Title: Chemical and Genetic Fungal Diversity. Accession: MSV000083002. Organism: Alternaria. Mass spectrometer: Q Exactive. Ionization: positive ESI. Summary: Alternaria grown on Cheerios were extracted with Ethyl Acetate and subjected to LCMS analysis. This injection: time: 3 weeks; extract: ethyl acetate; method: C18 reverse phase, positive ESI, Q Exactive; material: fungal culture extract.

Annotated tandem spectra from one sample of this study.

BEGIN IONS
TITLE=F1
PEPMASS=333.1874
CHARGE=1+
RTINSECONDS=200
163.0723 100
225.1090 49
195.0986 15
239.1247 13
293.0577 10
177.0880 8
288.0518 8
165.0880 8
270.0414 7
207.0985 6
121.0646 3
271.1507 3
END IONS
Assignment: Ion C12H25N6O5+, likely [M+H]+ of C12H24N6O5; structure open. Confidence 0.97.
Fragment ions: 163.0723 C6H7N6+ | 165.0880 C6H9N6+ | 177.0880 C7H9N6+ | 239.1247 C9H15N6O2+ (C3H10O3 lost)
Ranked candidates for C12H24N6O5 [M+H]+: COCN(COC)c1nc(NCO)nc(N(COC)COC)n1, p=47% | COCNc1nc(N(CO)COC)nc(N(COC)COC)n1, p=30% | something else, p=23%

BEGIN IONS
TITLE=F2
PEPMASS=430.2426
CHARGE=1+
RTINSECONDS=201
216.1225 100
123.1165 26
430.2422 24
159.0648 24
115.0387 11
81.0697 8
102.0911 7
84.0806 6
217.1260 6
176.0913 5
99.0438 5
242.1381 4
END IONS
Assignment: Ion formula C21H36NO8+; adduct and structure open. Likely class: Carboxylic acids and derivatives. Confidence 0.99.
Fragment ions: 81.0697 C6H9+ | 84.0806 C5H10N+ | 99.0438 C5H7O2+ | 102.0911 C5H12NO+ | 115.0387 C5H7O3+ | 123.1165 C9H15+ | 159.0648 C7H11O4+ | 176.0913 C7H14NO4+ | 216.1225 C10H18NO4+ | 242.1381 C12H20NO4+ | 430.2422 C21H36NO8+ precursor

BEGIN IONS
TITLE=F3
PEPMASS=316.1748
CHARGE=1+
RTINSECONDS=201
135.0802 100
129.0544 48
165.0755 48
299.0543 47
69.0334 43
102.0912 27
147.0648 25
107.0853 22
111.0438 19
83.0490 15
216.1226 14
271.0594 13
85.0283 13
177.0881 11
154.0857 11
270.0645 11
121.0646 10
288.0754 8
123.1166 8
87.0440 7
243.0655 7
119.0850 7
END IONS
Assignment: Ion formula C15H26NO6+; adduct and structure open. Confidence 0.99.
Fragment ions: 69.0334 C4H5O+ | 83.0490 C5H7O+ | 85.0283 C4H5O2+ | 87.0440 C4H7O2+ | 107.0853 C8H11+ | 111.0438 C6H7O2+ | 119.0850 C9H11+ | 121.0646 C8H9O+ | 123.1166 C9H15+ | 129.0544 C6H9O3+ | 135.0802 C9H11O+ | 147.0648 C6H11O4+ | 154.0857 C8H12NO2+ | 165.0755 C6H13O5+ | 216.1226 C10H18NO4+

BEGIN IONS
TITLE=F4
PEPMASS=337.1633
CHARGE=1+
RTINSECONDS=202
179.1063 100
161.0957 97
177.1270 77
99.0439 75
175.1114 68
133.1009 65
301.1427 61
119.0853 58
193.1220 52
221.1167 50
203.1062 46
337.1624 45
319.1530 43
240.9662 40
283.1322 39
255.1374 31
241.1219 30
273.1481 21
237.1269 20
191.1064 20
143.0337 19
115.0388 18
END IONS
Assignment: Formula only (level 4): C18H24O6, [M+H]+.
Fragment ions: 99.0439 C5H7O2+ | 115.0388 C5H7O3+ | 119.0853 C9H11+ | 133.1009 C10H13+ | 143.0337 C6H7O4+ | 161.0957 C11H13O+ | 175.1114 C12H15O+ | 177.1270 C12H17O+ | 179.1063 C11H15O2+ | 191.1064 C12H15O2+ | 193.1220 C12H17O2+ | 203.1062 C13H15O2+ | 221.1167 C13H17O3+ | 237.1269 C17H17O+ | 241.1219 C16H17O2+ (C2H8O4 lost) | 255.1374 C17H19O2+ (CH6O4 lost) | 273.1481 C17H21O3+ (CH2O2 + H2O lost) | 283.1322 C18H19O3+ (3 H2O lost) | 301.1427 C18H21O4+ (2 H2O lost) | 319.1530 C18H23O5+ (H2O lost) | 337.1624 C18H25O6+ precursor

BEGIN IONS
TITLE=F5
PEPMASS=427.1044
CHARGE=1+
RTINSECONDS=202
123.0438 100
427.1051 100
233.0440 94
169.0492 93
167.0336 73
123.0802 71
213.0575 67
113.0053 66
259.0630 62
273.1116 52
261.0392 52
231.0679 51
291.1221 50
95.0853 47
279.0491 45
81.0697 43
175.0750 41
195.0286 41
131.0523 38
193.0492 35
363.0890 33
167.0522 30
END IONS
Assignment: Ion formula C19H23O9S+; adduct and structure open. Confidence 0.99.
Fragment ions: 81.0697 C6H9+ | 95.0853 C7H11+ | 113.0053 C5H5OS+ | 123.0438 C7H7O2+ | 123.0802 C8H11O+ | 131.0523 C6H11OS+ | 167.0336 C8H7O4+ | 167.0522 C9H11OS+ | 169.0492 C8H9O4+ | 175.0750 C11H11O2+ | 193.0492 C10H9O4+ | 195.0286 C9H7O5+ | 213.0575 C10H13O3S+ | 231.0679 C10H15O4S+ | 233.0440 C12H9O5+ | 259.0630 C11H15O5S+ | 261.0392 C13H9O6+ | 273.1116 C16H17O4+ | 279.0491 C13H11O7+ | 291.1221 C16H19O5+ | 363.0890 C18H19O6S+ (CH2O2 + H2O lost) | 427.1051 C19H23O9S+ precursor

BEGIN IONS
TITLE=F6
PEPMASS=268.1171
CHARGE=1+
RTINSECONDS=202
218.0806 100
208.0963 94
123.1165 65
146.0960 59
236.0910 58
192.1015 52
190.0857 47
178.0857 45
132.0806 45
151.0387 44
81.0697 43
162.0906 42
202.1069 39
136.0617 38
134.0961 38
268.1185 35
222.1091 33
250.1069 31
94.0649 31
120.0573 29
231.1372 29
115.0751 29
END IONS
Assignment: Ion C13H18NO5+, likely [M+H]+ of C13H17NO5; structure open. Confidence 0.83.
Fragment ions: 81.0697 C6H9+ | 94.0649 C6H8N+ | 115.0751 C6H11O2+ | 120.0573 C8H8O+• | 123.1165 C9H15+ | 132.0806 C9H10N+ | 134.0961 C9H12N+ | 146.0960 C10H12N+ | 151.0387 C8H7O3+ | 162.0906 C10H12NO+ | 178.0857 C10H12NO2+ (C3H6O3 lost) | 190.0857 C11H12NO2+ (C2H6O3 lost) | 192.1015 C11H14NO2+ (C2H4O3 lost) | 202.1069 C9H16NO4+ (C4H2O lost) | 208.0963 C11H14NO3+ (C2H4O2 lost) | 218.0806 C12H12NO3+ (CH6O2 lost) | 236.0910 C12H14NO4+ (CH4O lost) | 250.1069 C13H16NO4+ (H2O lost) | 268.1185 C13H18NO5+ precursor

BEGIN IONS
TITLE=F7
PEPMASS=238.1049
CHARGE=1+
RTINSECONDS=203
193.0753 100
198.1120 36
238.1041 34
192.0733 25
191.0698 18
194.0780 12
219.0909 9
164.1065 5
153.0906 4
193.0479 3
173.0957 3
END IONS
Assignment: Unknown.

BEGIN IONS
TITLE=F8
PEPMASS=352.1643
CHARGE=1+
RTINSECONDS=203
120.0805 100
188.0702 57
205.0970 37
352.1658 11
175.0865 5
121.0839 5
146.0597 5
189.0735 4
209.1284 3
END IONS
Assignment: C20H21N3O3, seen as [M+H]+. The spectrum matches H-phe-trp-oh, NC(Cc1ccccc1)C(=O)NC(Cc1c[nH]c2ccccc12)C(=O)O (MSI level 2).
Fragment ions: 120.0805 C8H10N+ phenylalanine immonium | 146.0597 C9H8NO+ | 175.0865 C10H11N2O+ | 188.0702 C11H10NO2+ from *C(Cc1c[nH]c2ccccc12)C(=O)O | 205.0970 C11H13N2O2+ from *NC(Cc1c[nH]c2ccccc12)C(=O)O | 352.1658 C20H22N3O3+ precursor

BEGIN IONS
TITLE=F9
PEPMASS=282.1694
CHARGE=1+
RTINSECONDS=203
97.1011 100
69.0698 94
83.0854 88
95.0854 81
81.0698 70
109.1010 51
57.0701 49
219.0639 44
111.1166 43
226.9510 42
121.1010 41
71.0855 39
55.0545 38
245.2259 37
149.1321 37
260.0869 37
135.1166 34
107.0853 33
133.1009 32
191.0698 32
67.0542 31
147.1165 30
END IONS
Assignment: Ion formula C15H24NO4+; adduct and structure open. Confidence 0.99.
Fragment ions: 55.0545 C4H7+ | 57.0701 C4H9+ | 67.0542 C5H7+ | 69.0698 C5H9+ | 71.0855 C5H11+ | 81.0698 C6H9+ | 83.0854 C6H11+ | 95.0854 C7H11+ | 97.1011 C7H13+ | 107.0853 C8H11+ | 109.1010 C8H13+ | 111.1166 C8H15+ | 133.1009 C10H13+ | 135.1166 C10H15+ | 147.1165 C11H15+ | 149.1321 C11H17+

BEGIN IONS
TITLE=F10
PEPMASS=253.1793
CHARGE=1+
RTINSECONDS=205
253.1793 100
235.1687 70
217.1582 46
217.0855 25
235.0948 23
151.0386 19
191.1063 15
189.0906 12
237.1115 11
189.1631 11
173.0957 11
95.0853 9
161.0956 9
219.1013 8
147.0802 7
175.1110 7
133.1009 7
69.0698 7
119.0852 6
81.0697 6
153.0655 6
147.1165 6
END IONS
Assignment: Ion formula C15H25O3+; adduct and structure open. Confidence 1.00.
Fragment ions: 69.0698 C5H9+ | 81.0697 C6H9+ | 95.0853 C7H11+ | 119.0852 C9H11+ | 133.1009 C10H13+ | 147.1165 C11H15+ | 173.0957 C12H13O+ (C3H12O2 lost) | 175.1110 C12H15O+ (C3H10O2 lost) | 189.1631 C14H21+ (CH2O2 + H2O lost) | 191.1063 C12H15O2+ (C3H10O lost) | 217.1582 C15H21O+ (2 H2O lost) | 235.1687 C15H23O2+ (H2O lost) | 253.1793 C15H25O3+ precursor

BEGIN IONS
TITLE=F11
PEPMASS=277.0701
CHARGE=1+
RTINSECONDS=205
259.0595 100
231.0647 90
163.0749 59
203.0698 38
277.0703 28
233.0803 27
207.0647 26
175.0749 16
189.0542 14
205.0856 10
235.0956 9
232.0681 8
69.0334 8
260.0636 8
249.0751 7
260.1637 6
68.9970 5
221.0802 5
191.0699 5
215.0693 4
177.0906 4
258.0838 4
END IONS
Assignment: Ion C14H13O6+, likely [M+H]+ of C14H12O6; structure open. Confidence 0.84.
Fragment ions: 68.9970 C3HO2+ | 69.0334 C4H5O+ | 163.0749 C10H11O2+ | 175.0749 C11H11O2+ | 189.0542 C11H9O3+ (C3H4O3 lost) | 191.0699 C11H11O3+ (C3H2O3 lost) | 203.0698 C12H11O3+ (C2H2O3 lost) | 205.0856 C12H13O3+ (C2O3 lost) | 207.0647 C11H11O4+ (C3H2O2 lost) | 215.0693 C13H11O3+ (CH2O3 lost) | 221.0802 C12H13O4+ (C2O2 lost) | 231.0647 C13H11O4+ (CH2O2 lost) | 233.0803 C13H13O4+ (CO2 lost) | 249.0751 C13H13O5+ (CO lost) | 259.0595 C14H11O5+ (H2O lost) | 277.0703 C14H13O6+ precursor

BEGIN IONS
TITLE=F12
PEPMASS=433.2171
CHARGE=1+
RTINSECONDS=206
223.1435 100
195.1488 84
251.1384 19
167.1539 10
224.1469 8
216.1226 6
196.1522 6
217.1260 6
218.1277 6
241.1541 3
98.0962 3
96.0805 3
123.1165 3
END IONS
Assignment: Unknown.
